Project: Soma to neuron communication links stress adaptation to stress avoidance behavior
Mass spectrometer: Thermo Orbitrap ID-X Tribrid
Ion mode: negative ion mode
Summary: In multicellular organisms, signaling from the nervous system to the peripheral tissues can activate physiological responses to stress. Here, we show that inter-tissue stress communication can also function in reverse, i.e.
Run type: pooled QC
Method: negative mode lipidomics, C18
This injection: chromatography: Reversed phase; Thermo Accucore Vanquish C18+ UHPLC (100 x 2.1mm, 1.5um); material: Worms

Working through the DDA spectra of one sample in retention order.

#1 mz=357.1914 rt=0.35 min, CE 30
59.0139:999[C2H3O2-] 143.0723:548[C7H11O3-] 255.1695:449 269.8570:508
Assignment: Ion formula C18H29O7-; adduct and structure open. (p = 0.94)

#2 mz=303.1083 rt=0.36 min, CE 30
59.0139:999[C2H3O2-] 73.0295:292[C3H5O2-] 87.0084:534[C3H3O3-] 122.9463:342 169.2004:368
Assignment: Ion formula C13H19O8-; adduct and structure open. (p = 0.94)

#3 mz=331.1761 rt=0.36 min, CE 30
59.0138:999[C2H3O2-] 104.0071:91 271.1172:132 331.1786:140[C16H27O7- precursor]
Assignment: Ion formula C16H27O7-; adduct and structure open. (p = 0.98)
